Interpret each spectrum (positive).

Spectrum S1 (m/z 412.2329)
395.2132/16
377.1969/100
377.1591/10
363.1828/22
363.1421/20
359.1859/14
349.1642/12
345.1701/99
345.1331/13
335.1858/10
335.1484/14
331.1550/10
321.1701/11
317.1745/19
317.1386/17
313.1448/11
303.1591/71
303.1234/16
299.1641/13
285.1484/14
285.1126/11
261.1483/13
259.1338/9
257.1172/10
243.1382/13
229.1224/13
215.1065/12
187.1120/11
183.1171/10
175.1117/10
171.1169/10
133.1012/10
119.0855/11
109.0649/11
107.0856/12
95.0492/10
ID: C21H34NO7+; most likely C21H30O7 as [M+NH4]+. No structure assigned. (p = 0.96). Elutes at 8.2 min.
Peaks: 95.0492 C6H7O+ | 107.0856 C8H11+ | 109.0649 C7H9O+ | 119.0855 C9H11+ | 133.1012 C10H13+ | 171.1169 C13H15+ | 175.1117 C12H15O+ | 183.1171 C14H15+ | 187.1120 C13H15O+ | 215.1065 C14H15O2+ (loss of C7H19NO5) | 261.1483 C16H21O3+ (loss of C5H13NO4) | 285.1484 C18H21O3+ (loss of C3H13NO4) | 299.1641 C19H23O3+ (loss of C2H11NO4) | 303.1591 C18H23O4+ (loss of C3H11NO3) | 317.1386 C18H21O5+ (loss of C3H13NO2) | 317.1745 C19H25O4+ (loss of C2H9NO3) | 321.1701 C18H25O5+ (loss of C3H9NO2) | 331.1550 C19H23O5+ (loss of C2H11NO2) | 335.1484 C18H23O6+ (loss of C3H11NO) | 335.1858 C19H27O5+ (loss of C2H7NO2) | 345.1701 C20H25O5+ (loss of CH9NO2) | 349.1642 C19H25O6+ (loss of C2H9NO) | 359.1859 C21H27O5+ (loss of 2 H2O + NH3) | 377.1969 C21H29O6+ (loss of H2O + NH3)

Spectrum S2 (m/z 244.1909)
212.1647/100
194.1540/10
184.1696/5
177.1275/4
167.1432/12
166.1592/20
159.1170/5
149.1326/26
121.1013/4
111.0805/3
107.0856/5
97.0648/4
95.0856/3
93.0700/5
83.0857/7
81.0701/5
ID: C13H26NO3+; most likely C13H25NO3 as [M+H]+. No structure assigned. Likely class: Fatty Acyls. (p = 1.00). Elutes at 8.1 min.
Peaks: 81.0701 C6H9+ (loss of C7H17NO3) | 83.0857 C6H11+ (loss of C7H15NO3) | 93.0700 C7H9+ (loss of C6H17NO3) | 107.0856 C8H11+ (loss of C5H15NO3) | 121.1013 C9H13+ (loss of C4H13NO3) | 149.1326 C11H17+ (loss of C2H9NO3) | 159.1170 C12H15+ (loss of CH11NO3) | 166.1592 C11H20N+ (loss of C2H6O3) | 167.1432 C11H19O+ (loss of C2H7NO2) | 184.1696 C11H22NO+ (loss of C2H4O2) | 194.1540 C12H20NO+ (loss of CH6O2) | 212.1647 C12H22NO2+ (loss of CH4O)

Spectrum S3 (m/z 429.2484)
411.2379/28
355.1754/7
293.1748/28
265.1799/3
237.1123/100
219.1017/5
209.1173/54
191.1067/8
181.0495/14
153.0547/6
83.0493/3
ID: Ion formula C22H37O8+; adduct and structure open. (p = 0.98). Elutes at 8.1 min.
Peaks: 153.0547 C8H9O3+ | 181.0495 C9H9O4+ | 191.1067 C12H15O2+ | 209.1173 C12H17O3+ | 219.1017 C13H15O3+ | 237.1123 C13H17O4+ (loss of C9H20O4) | 293.1748 C17H25O4+ (loss of C5H12O4) | 355.1754 C18H27O7+ (loss of C4H10O) | 411.2379 C22H35O7+ (loss of H2O)

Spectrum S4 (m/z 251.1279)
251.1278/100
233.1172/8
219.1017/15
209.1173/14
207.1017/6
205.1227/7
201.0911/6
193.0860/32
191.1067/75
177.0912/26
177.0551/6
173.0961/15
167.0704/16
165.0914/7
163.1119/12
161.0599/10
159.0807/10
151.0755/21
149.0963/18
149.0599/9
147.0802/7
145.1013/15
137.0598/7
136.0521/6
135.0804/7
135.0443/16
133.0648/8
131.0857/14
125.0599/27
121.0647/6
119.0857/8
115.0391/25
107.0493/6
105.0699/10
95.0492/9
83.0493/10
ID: Ion formula C14H19O4+; adduct and structure open. (p = 1.00). Elutes at 8.1 min.
Peaks: 83.0493 C5H7O+ (loss of C9H12O3) | 95.0492 C6H7O+ (loss of C8H12O3) | 105.0699 C8H9+ (loss of C6H10O4) | 107.0493 C7H7O+ (loss of C7H12O3) | 115.0391 C5H7O3+ (loss of C9H12O) | 119.0857 C9H11+ (loss of C5H8O4) | 121.0647 C8H9O+ (loss of C6H10O3) | 125.0599 C7H9O2+ (loss of C7H10O2) | 131.0857 C10H11+ (loss of C4H8O4) | 133.0648 C9H9O+ (loss of C5H10O3) | 135.0443 C8H7O2+ (loss of C6H12O2) | 135.0804 C9H11O+ (loss of C5H8O3) | 137.0598 C8H9O2+ (loss of C6H10O2) | 145.1013 C11H13+ (loss of C3H6O4) | 147.0802 C10H11O+ (loss of C4H8O3) | 149.0599 C9H9O2+ (loss of C5H10O2) | 149.0963 C10H13O+ (loss of C4H6O3) | 151.0755 C9H11O2+ (loss of C5H8O2) | 159.0807 C11H11O+ (loss of C3H8O3) | 161.0599 C10H9O2+ (loss of C4H10O2) | 163.1119 C11H15O+ (loss of C3H4O3) | 165.0914 C10H13O2+ (loss of C4H6O2) | 167.0704 C9H11O3+ (loss of C5H8O) | 173.0961 C12H13O+ (loss of C2H6O3) | 177.0551 C10H9O3+ (loss of C4H10O) | 177.0912 C11H13O2+ (loss of C3H6O2) | 191.1067 C12H15O2+ (loss of C2H4O2) | 193.0860 C11H13O3+ (loss of C3H6O) | 201.0911 C13H13O2+ (loss of CH6O2) | 205.1227 C13H17O2+ (loss of CH2O2) | 207.1017 C12H15O3+ (loss of C2H4O) | 209.1173 C12H17O3+ (loss of C2H2O) | 219.1017 C13H15O3+ (loss of CH4O) | 233.1172 C14H17O3+ (loss of H2O) | 251.1278 precursor

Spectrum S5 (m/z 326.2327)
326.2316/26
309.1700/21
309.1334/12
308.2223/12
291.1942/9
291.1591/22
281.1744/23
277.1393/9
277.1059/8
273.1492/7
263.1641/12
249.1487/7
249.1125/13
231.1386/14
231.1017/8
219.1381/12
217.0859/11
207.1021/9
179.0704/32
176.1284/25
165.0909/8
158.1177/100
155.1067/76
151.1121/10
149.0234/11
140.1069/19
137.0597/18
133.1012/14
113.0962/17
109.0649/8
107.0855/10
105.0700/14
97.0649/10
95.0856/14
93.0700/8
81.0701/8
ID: Ion formula C18H32NO4+; adduct and structure open. (p = 1.00). Elutes at 8.2 min.
Peaks: 81.0701 C6H9+ | 93.0700 C7H9+ | 95.0856 C7H11+ | 97.0649 C6H9O+ | 105.0700 C8H9+ | 107.0855 C8H11+ | 109.0649 C7H9O+ | 113.0962 C7H13O+ | 133.1012 C10H13+ (loss of C8H19NO4) | 137.0597 C8H9O2+ (loss of C10H23NO2) | 140.1069 C8H14NO+ (loss of C10H18O3) | 149.0234 C8H5O3+ (loss of C10H27NO) | 151.1121 C10H15O+ (loss of C8H17NO3) | 155.1067 C9H15O2+ (loss of C9H17NO2) | 158.1177 C8H16NO2+ (loss of C10H16O2) | 165.0909 C10H13O2+ (loss of C8H19NO2) | 176.1284 C8H18NO3+ (loss of C10H14O) | 179.0704 C10H11O3+ (loss of C8H21NO) | 231.1386 C15H19O2+ (loss of C3H13NO2) | 249.1487 C15H21O3+ (loss of C3H11NO) | 263.1641 C16H23O3+ (loss of C2H9NO) | 281.1744 C16H25O4+ (loss of C2H7N) | 308.2223 C18H30NO3+ (loss of H2O) | 326.2316 precursor

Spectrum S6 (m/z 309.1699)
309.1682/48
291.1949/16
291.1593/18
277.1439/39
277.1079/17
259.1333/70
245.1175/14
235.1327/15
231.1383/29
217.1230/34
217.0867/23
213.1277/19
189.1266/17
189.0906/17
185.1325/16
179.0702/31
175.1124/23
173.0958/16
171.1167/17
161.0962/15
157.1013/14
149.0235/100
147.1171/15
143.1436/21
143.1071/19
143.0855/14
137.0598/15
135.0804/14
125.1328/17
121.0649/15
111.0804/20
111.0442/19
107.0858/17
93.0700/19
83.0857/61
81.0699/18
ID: C17H25O5+; most likely C17H24O5 as [M+H]+. No structure assigned. (p = 0.94). Elutes at 8.3 min.
Peaks: 81.0699 C6H9+ | 83.0857 C6H11+ | 93.0700 C7H9+ | 107.0858 C8H11+ | 111.0442 C6H7O2+ (loss of C11H18O3) | 111.0804 C7H11O+ (loss of C10H14O4) | 121.0649 C8H9O+ (loss of C9H16O4) | 125.1328 C9H17+ (loss of C8H8O5) | 135.0804 C9H11O+ (loss of C8H14O4) | 137.0598 C8H9O2+ (loss of C9H16O3) | 143.0855 C11H11+ (loss of C6H14O5) | 143.1071 C8H15O2+ (loss of C9H10O3) | 143.1436 C9H19O+ (loss of C8H6O4) | 147.1171 C11H15+ (loss of C6H10O5) | 149.0235 C8H5O3+ (loss of C9H20O2) | 157.1013 C12H13+ (loss of C5H12O5) | 161.0962 C11H13O+ (loss of C6H12O4) | 171.1167 C13H15+ (loss of C4H10O5) | 173.0958 C12H13O+ (loss of C5H12O4) | 175.1124 C12H15O+ (loss of C5H10O4) | 179.0702 C10H11O3+ (loss of C7H14O2) | 185.1325 C14H17+ (loss of C3H8O5) | 189.0906 C12H13O2+ (loss of C5H12O3) | 189.1266 C13H17O+ (loss of C4H8O4) | 213.1277 C15H17O+ (loss of C2H8O4) | 217.1230 C14H17O2+ (loss of C3H8O3) | 231.1383 C15H19O2+ (loss of C2H6O3) | 235.1327 C14H19O3+ (loss of C3H6O2) | 245.1175 C15H17O3+ (loss of C2H8O2) | 259.1333 C16H19O3+ (loss of CH6O2) | 277.1439 C16H21O4+ (loss of CH4O) | 291.1593 C17H23O4+ (loss of H2O) | 309.1682 precursor

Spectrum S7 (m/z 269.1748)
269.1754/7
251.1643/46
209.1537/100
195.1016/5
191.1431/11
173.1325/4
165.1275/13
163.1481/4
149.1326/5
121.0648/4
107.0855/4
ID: C15H25O4+; most likely C15H24O4 as [M+H]+. No structure assigned. (p = 0.93). Elutes at 8.1 min.
Peaks: 107.0855 C8H11+ (loss of C7H14O4) | 149.1326 C11H17+ (loss of C4H8O4) | 165.1275 C11H17O+ (loss of C4H8O3) | 191.1431 C13H19O+ (loss of C2H6O3) | 195.1016 C11H15O3+ (loss of C4H10O) | 209.1537 C13H21O2+ (loss of C2H4O2) | 251.1643 C15H23O3+ (loss of H2O) | 269.1754 precursor

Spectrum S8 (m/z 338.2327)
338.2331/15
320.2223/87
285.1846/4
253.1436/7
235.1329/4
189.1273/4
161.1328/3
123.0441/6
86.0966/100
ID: C19H32NO4+; most likely C19H31NO4 as [M+H]+. No structure assigned. (p = 0.83). Elutes at 8.3 min.
Peaks: 86.0966 C5H12N+ | 123.0441 C7H7O2+ | 189.1273 C13H17O+ (loss of C6H15NO3) | 235.1329 C14H19O3+ (loss of C5H13NO) | 253.1436 C14H21O4+ (loss of C5H11N) | 320.2223 C19H30NO3+ (loss of H2O) | 338.2331 precursor

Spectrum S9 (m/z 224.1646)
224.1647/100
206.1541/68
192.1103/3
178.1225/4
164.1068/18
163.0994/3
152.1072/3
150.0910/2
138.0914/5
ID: C13H22NO2+; most likely C13H21NO2 as [M+H]+. No structure assigned. (p = 0.84). Elutes at 8.1 min.
Peaks: 138.0914 C8H12NO+ (loss of C5H10O) | 152.1072 C9H14NO+ (loss of C4H8O) | 164.1068 C10H14NO+ (loss of C3H8O) | 178.1225 C11H16NO+ (loss of C2H6O) | 206.1541 C13H20NO+ (loss of H2O) | 224.1647 precursor

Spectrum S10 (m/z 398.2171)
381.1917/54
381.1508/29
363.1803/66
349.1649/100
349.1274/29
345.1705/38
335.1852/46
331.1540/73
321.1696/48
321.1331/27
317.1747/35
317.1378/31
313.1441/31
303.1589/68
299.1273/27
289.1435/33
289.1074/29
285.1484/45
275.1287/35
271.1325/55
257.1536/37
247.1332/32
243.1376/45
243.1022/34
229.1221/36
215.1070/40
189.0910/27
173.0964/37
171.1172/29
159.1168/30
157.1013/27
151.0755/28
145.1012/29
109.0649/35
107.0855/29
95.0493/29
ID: C20H32NO7+; most likely C20H28O7 as [M+NH4]+. No structure assigned. (p = 0.94). Elutes at 8.2 min.
Peaks: 95.0493 C6H7O+ | 107.0855 C8H11+ | 109.0649 C7H9O+ | 145.1012 C11H13+ | 151.0755 C9H11O2+ | 157.1013 C12H13+ | 159.1168 C12H15+ | 171.1172 C13H15+ | 173.0964 C12H13O+ | 189.0910 C12H13O2+ | 215.1070 C14H15O2+ (loss of C6H17NO5) | 247.1332 C15H19O3+ (loss of C5H13NO4) | 257.1536 C17H21O2+ (loss of C3H11NO5) | 271.1325 C17H19O3+ (loss of C3H13NO4) | 285.1484 C18H21O3+ (loss of C2H11NO4) | 289.1435 C17H21O4+ (loss of C3H11NO3) | 299.1273 C18H19O4+ (loss of C2H13NO3) | 303.1589 C18H23O4+ (loss of C2H9NO3) | 313.1441 C19H21O4+ (loss of CH11NO3) | 317.1378 C18H21O5+ (loss of C2H11NO2) | 317.1747 C19H25O4+ (loss of CH7NO3) | 321.1331 C17H21O6+ (loss of C3H11NO) | 321.1696 C18H25O5+ (loss of C2H7NO2) | 331.1540 C19H23O5+ (loss of CH9NO2) | 335.1852 C19H27O5+ (loss of CH5NO2) | 345.1705 C20H25O5+ (loss of 2 H2O + NH3) | 349.1649 C19H25O6+ (loss of CH7NO) | 363.1803 C20H27O6+ (loss of H2O + NH3) | 381.1917 C20H29O7+ (loss of NH3)

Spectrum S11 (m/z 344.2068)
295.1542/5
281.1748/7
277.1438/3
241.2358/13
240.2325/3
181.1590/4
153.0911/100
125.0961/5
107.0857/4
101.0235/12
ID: C17H30NO6+; most likely C17H26O6 as [M+NH4]+. No structure assigned. (p = 0.96). Elutes at 8.3 min.
Peaks: 101.0235 C4H5O3+ | 125.0961 C8H13O+ | 153.0911 C9H13O2+ (loss of C8H17NO4) | 181.1590 C12H21O+ (loss of C5H9NO5) | 281.1748 C16H25O4+ (loss of CH5NO2) | 295.1542 C16H23O5+ (loss of CH7NO)

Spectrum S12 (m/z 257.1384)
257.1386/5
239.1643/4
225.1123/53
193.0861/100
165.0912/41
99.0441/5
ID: C13H21O5+; most likely C13H20O5 as [M+H]+. No structure assigned. (p = 0.94). Elutes at 8.4 min.
Peaks: 99.0441 C5H7O2+ (loss of C8H14O3) | 165.0912 C10H13O2+ (loss of C3H8O3) | 193.0861 C11H13O3+ (loss of C2H8O2) | 225.1123 C12H17O4+ (loss of CH4O) | 257.1386 precursor

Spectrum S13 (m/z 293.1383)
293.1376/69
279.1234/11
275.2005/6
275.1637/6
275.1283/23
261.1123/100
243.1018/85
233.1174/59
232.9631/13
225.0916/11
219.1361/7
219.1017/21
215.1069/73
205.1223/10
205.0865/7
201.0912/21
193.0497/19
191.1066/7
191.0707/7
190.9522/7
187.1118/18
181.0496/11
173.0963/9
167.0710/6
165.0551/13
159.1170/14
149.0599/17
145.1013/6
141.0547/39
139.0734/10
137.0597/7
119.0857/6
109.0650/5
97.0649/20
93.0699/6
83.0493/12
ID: Ion formula C16H21O5+; adduct and structure open. (p = 1.00). Elutes at 8.1 min.
Peaks: 83.0493 C5H7O+ | 93.0699 C7H9+ | 97.0649 C6H9O+ (loss of C10H12O4) | 109.0650 C7H9O+ (loss of C9H12O4) | 119.0857 C9H11+ (loss of C7H10O5) | 137.0597 C8H9O2+ (loss of C8H12O3) | 141.0547 C7H9O3+ (loss of C9H12O2) | 145.1013 C11H13+ (loss of C5H8O5) | 149.0599 C9H9O2+ (loss of C7H12O3) | 159.1170 C12H15+ (loss of C4H6O5) | 165.0551 C9H9O3+ (loss of C7H12O2) | 167.0710 C9H11O3+ (loss of C7H10O2) | 173.0963 C12H13O+ (loss of C4H8O4) | 181.0496 C9H9O4+ (loss of C7H12O) | 187.1118 C13H15O+ (loss of C3H6O4) | 191.0707 C11H11O3+ (loss of C5H10O2) | 191.1066 C12H15O2+ (loss of C4H6O3) | 193.0497 C10H9O4+ (loss of C6H12O) | 201.0912 C13H13O2+ (loss of C3H8O3) | 205.0865 C12H13O3+ (loss of C4H8O2) | 205.1223 C13H17O2+ (loss of C3H4O3) | 215.1069 C14H15O2+ (loss of C2H6O3) | 219.1017 C13H15O3+ (loss of C3H6O2) | 225.0916 C15H13O2+ (loss of CH8O3) | 233.1174 C14H17O3+ (loss of C2H4O2) | 243.1018 C15H15O3+ (loss of CH6O2) | 261.1123 C15H17O4+ (loss of CH4O) | 275.1283 C16H19O4+ (loss of H2O) | 279.1234 C15H19O5+ (loss of CH2) | 293.1376 precursor

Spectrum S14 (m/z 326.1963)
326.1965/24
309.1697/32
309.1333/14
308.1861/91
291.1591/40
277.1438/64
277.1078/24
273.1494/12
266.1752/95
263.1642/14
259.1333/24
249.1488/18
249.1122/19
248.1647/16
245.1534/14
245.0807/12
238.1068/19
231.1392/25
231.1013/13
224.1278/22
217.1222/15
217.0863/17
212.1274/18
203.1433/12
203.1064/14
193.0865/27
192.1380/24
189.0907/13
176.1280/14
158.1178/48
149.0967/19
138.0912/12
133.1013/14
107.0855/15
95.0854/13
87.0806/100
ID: Ion formula C17H28NO5+; adduct and structure open. (p = 0.98). Elutes at 8.1 min.
Peaks: 87.0806 C5H11O+ | 95.0854 C7H11+ | 107.0855 C8H11+ | 133.1013 C10H13+ (loss of C7H15NO5) | 149.0967 C10H13O+ (loss of C7H15NO4) | 158.1178 C8H16NO2+ (loss of C9H12O3) | 176.1280 C8H18NO3+ (loss of C9H10O2) | 192.1380 C12H18NO+ (loss of C5H10O4) | 193.0865 C11H13O3+ (loss of C6H15NO2) | 203.1433 C14H19O+ (loss of C3H9NO4) | 212.1274 C11H18NO3+ (loss of C6H10O2) | 217.1222 C14H17O2+ (loss of C3H11NO3) | 224.1278 C12H18NO3+ (loss of C5H10O2) | 231.1013 C14H15O3+ (loss of C3H13NO2) | 238.1068 C12H16NO4+ (loss of C5H12O) | 245.1534 C16H21O2+ (loss of CH7NO3) | 248.1647 C15H22NO2+ (loss of C2H6O3) | 249.1122 C14H17O4+ (loss of C3H11NO) | 249.1488 C15H21O3+ (loss of C2H7NO2) | 259.1333 C16H19O3+ (loss of CH9NO2) | 263.1642 C16H23O3+ (loss of CH5NO2) | 266.1752 C15H24NO3+ (loss of C2H4O2) | 273.1494 C17H21O3+ (loss of 2 H2O + NH3) | 277.1438 C16H21O4+ (loss of CH7NO) | 291.1591 C17H23O4+ (loss of H2O + NH3) | 308.1861 C17H26NO4+ (loss of H2O) | 309.1697 C17H25O5+ (loss of NH3) | 326.1965 precursor

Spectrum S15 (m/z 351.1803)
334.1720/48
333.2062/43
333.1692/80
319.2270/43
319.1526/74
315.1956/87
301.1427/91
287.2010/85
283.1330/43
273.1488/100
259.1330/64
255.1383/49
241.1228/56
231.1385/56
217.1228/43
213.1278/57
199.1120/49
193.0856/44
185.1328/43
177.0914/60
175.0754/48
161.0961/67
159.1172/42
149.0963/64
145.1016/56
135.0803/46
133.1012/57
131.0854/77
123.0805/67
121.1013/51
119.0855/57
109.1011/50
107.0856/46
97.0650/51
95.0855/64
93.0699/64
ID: Ion formula C19H27O6+; adduct and structure open. (p = 0.99). Elutes at 8.2 min.
Peaks: 93.0699 C7H9+ | 95.0855 C7H11+ | 97.0650 C6H9O+ | 107.0856 C8H11+ | 109.1011 C8H13+ | 119.0855 C9H11+ | 121.1013 C9H13+ | 123.0805 C8H11O+ | 131.0854 C10H11+ | 133.1012 C10H13+ | 135.0803 C9H11O+ | 145.1016 C11H13+ | 149.0963 C10H13O+ | 159.1172 C12H15+ (loss of C7H12O6) | 161.0961 C11H13O+ (loss of C8H14O5) | 175.0754 C11H11O2+ (loss of C8H16O4) | 177.0914 C11H13O2+ (loss of C8H14O4) | 185.1328 C14H17+ (loss of C5H10O6) | 193.0856 C11H13O3+ (loss of C8H14O3) | 199.1120 C14H15O+ (loss of C5H12O5) | 213.1278 C15H17O+ (loss of C4H10O5) | 217.1228 C14H17O2+ (loss of C5H10O4) | 231.1385 C15H19O2+ (loss of C4H8O4) | 241.1228 C16H17O2+ (loss of C3H10O4) | 255.1383 C17H19O2+ (loss of C2H8O4) | 259.1330 C16H19O3+ (loss of C3H8O3) | 273.1488 C17H21O3+ (loss of C2H6O3) | 283.1330 C18H19O3+ (loss of CH8O3) | 301.1427 C18H21O4+ (loss of CH6O2) | 333.1692 C19H25O5+ (loss of H2O)

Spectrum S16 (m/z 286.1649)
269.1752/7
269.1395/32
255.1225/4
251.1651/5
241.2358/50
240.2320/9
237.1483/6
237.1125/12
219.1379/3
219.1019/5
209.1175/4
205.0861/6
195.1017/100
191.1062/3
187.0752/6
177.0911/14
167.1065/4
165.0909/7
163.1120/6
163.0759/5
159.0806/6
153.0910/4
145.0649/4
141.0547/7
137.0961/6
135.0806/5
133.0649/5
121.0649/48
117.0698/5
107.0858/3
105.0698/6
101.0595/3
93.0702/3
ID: C14H24NO5+; most likely C14H20O5 as [M+NH4]+. No structure assigned. (p = 0.99). Elutes at 8.1 min.
Structure candidates for C14H20O5 [M+NH4]+, most likely first: COC(=O)CC=CCC1C(=O)CCC1CC(=O)OC (0.15) | methyl 5-[5-(3-methoxy-3-oxopropyl)furan-2-yl]pentanoate, COC(=O)CCCCc1ccc(CCC(=O)OC)o1 (0.11) | COC(=O)CCc1oc(CCC(=O)OC)c(C)c1C (0.09) | COC(=O)CCC1=CC(CCC(=O)OC)CCC1=O (0.05) | other (0.60)
Peaks: 105.0698 C8H9+ (loss of C6H15NO5) | 117.0698 C9H9+ (loss of C5H15NO5) | 121.0649 C8H9O+ (loss of C6H15NO4) | 133.0649 C9H9O+ (loss of C5H15NO4) | 135.0806 C9H11O+ (loss of C5H13NO4) | 137.0961 C9H13O+ (loss of C5H11NO4) | 141.0547 C7H9O3+ (loss of C7H15NO2) | 159.0806 C11H11O+ (loss of C3H13NO4) | 163.1120 C11H15O+ (loss of C3H9NO4) | 165.0909 C10H13O2+ (loss of C4H11NO3) | 177.0911 C11H13O2+ (loss of C3H11NO3) | 187.0752 C12H11O2+ (loss of C2H13NO3) | 195.1017 C11H15O3+ (loss of C3H9NO2) | 205.0861 C12H13O3+ (loss of C2H11NO2) | 219.1019 C13H15O3+ (loss of CH9NO2) | 237.1125 C13H17O4+ (loss of CH7NO) | 269.1395 C14H21O5+ (loss of NH3)

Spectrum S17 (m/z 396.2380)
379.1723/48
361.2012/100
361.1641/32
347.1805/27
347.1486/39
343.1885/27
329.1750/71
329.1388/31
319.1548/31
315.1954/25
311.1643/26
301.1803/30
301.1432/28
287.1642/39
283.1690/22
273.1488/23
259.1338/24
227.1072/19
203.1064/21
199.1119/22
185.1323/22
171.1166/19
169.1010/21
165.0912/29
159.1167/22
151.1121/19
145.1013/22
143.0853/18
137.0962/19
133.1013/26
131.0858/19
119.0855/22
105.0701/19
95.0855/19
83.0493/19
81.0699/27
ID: C21H34NO6+; most likely C21H30O6 as [M+NH4]+. No structure assigned. (p = 0.95). Elutes at 8.2 min.
Peaks: 81.0699 C6H9+ | 83.0493 C5H7O+ | 95.0855 C7H11+ | 105.0701 C8H9+ | 119.0855 C9H11+ | 131.0858 C10H11+ | 133.1013 C10H13+ | 137.0962 C9H13O+ | 143.0853 C11H11+ | 145.1013 C11H13+ | 151.1121 C10H15O+ | 159.1167 C12H15+ | 165.0912 C10H13O2+ | 169.1010 C13H13+ | 171.1166 C13H15+ | 185.1323 C14H17+ | 199.1119 C14H15O+ (loss of C7H19NO5) | 203.1064 C13H15O2+ (loss of C8H19NO4) | 283.1690 C19H23O2+ (loss of C2H11NO4) | 287.1642 C18H23O3+ (loss of C3H11NO3) | 301.1432 C18H21O4+ (loss of C3H13NO2) | 301.1803 C19H25O3+ (loss of C2H9NO3) | 311.1643 C20H23O3+ (loss of CH11NO3) | 315.1954 C20H27O3+ (loss of CH7NO3) | 319.1548 C18H23O5+ (loss of C3H11NO) | 329.1750 C20H25O4+ (loss of CH9NO2) | 361.2012 C21H29O5+ (loss of H2O + NH3)

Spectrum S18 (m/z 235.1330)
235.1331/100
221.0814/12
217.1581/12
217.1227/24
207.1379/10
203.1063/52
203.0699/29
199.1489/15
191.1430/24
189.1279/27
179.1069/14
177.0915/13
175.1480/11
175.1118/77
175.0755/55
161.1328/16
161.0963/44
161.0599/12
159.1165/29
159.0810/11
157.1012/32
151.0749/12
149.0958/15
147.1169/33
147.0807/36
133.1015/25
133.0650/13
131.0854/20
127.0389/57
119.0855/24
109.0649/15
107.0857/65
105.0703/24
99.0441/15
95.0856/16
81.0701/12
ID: Ion formula C14H19O3+; adduct and structure open. (p = 1.00). Elutes at 8.3 min.
Peaks: 81.0701 C6H9+ (loss of C8H10O3) | 95.0856 C7H11+ (loss of C7H8O3) | 99.0441 C5H7O2+ (loss of C9H12O) | 105.0703 C8H9+ (loss of C6H10O3) | 107.0857 C8H11+ (loss of C6H8O3) | 109.0649 C7H9O+ (loss of C7H10O2) | 119.0855 C9H11+ (loss of C5H8O3) | 127.0389 C6H7O3+ (loss of C8H12) | 131.0854 C10H11+ (loss of C4H8O3) | 133.0650 C9H9O+ (loss of C5H10O2) | 133.1015 C10H13+ (loss of C4H6O3) | 147.0807 C10H11O+ (loss of C4H8O2) | 147.1169 C11H15+ (loss of C3H4O3) | 149.0958 C10H13O+ (loss of C4H6O2) | 151.0749 C9H11O2+ (loss of C5H8O) | 157.1012 C12H13+ (loss of C2H6O3) | 159.0810 C11H11O+ (loss of C3H8O2) | 159.1165 C12H15+ (loss of C2H4O3) | 161.0599 C10H9O2+ (loss of C4H10O) | 161.0963 C11H13O+ (loss of C3H6O2) | 161.1328 C12H17+ (loss of C2H2O3) | 175.0755 C11H11O2+ (loss of C3H8O) | 175.1118 C12H15O+ (loss of C2H4O2) | 177.0915 C11H13O2+ (loss of C3H6O) | 179.1069 C11H15O2+ (loss of C3H4O) | 189.1279 C13H17O+ (loss of CH2O2) | 191.1430 C13H19O+ (loss of CO2) | 203.1063 C13H15O2+ (loss of CH4O) | 207.1379 C13H19O2+ (loss of CO) | 217.1227 C14H17O2+ (loss of H2O) | 235.1331 precursor

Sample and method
Source given for the study: Ocean Environmental Samples
MS platform: Q Exactive
Study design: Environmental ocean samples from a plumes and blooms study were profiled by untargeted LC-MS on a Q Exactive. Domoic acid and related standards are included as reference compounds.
This injection: method: Q Exactive LC-MS
Title: 220420 PlumesBlooms EnvMetabOrbi
